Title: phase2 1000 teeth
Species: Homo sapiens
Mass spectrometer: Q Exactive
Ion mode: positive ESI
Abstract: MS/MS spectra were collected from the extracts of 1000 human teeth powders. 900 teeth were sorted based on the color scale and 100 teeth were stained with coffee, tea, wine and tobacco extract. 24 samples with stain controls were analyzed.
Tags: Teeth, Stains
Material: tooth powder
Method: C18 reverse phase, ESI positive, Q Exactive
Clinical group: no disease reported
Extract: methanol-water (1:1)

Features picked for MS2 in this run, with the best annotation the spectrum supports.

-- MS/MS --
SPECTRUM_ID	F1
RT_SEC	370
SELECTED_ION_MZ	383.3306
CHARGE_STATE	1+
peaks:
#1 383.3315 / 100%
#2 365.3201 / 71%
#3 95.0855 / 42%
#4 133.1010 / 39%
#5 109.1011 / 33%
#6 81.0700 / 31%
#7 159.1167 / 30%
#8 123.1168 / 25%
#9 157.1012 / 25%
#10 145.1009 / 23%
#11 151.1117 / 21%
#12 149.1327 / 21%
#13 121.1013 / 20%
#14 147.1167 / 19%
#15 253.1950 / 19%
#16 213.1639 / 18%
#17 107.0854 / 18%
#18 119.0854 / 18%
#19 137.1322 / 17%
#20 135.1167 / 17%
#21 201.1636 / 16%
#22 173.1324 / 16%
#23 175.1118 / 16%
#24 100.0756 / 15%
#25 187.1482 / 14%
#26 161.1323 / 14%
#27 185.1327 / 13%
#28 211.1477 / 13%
Composition C27H43O+; not identified further. Class: Steroids and steroid derivatives. Estimated probability 1.00.
Assigned peaks: 81.0700 C6H9+; 95.0855 C7H11+; 107.0854 C8H11+; 109.1011 C8H13+; 119.0854 C9H11+; 121.1013 C9H13+; 123.1168 C9H15+; 133.1010 C10H13+; 135.1167 C10H15+; 137.1322 C10H17+; 145.1009 C11H13+; 147.1167 C11H15+; 149.1327 C11H17+; 151.1117 C10H15O+; 157.1012 C12H13+; 159.1167 C12H15+; 161.1323 C12H17+; 173.1324 C13H17+; 175.1118 C12H15O+; 185.1327 C14H17+; 187.1482 C14H19+; 201.1636 C15H21+; 211.1477 C16H19+; 213.1639 C16H21+; 253.1950 C19H25+; 365.3201 C27H41+ (H2O lost); 383.3315 precursor

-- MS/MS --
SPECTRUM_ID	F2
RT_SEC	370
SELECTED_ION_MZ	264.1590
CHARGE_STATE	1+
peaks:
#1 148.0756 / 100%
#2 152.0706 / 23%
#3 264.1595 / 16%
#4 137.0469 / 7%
C15H22NO3+; most likely C15H21NO3 as [M+H]+. No structure assigned. Estimated probability 0.90.
Assigned peaks: 148.0756 C9H10NO+; 152.0706 C8H10NO2+; 264.1595 precursor

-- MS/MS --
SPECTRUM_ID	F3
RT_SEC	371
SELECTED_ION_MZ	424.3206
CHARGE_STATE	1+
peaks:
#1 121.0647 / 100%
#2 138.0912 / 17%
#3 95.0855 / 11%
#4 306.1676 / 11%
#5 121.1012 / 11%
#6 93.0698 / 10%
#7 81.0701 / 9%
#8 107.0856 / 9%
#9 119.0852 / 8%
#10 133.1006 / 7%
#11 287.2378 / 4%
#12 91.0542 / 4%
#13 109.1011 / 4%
Composition C28H42NO2+; not identified further. Estimated probability 1.00.
Assigned peaks: 81.0701 C6H9+; 91.0542 C7H7+; 93.0698 C7H9+; 95.0855 C7H11+; 107.0856 C8H11+; 109.1011 C8H13+; 119.0852 C9H11+; 121.0647 C8H9O+; 121.1012 C9H13+; 133.1006 C10H13+; 138.0912 C8H12NO+; 287.2378 C20H31O+
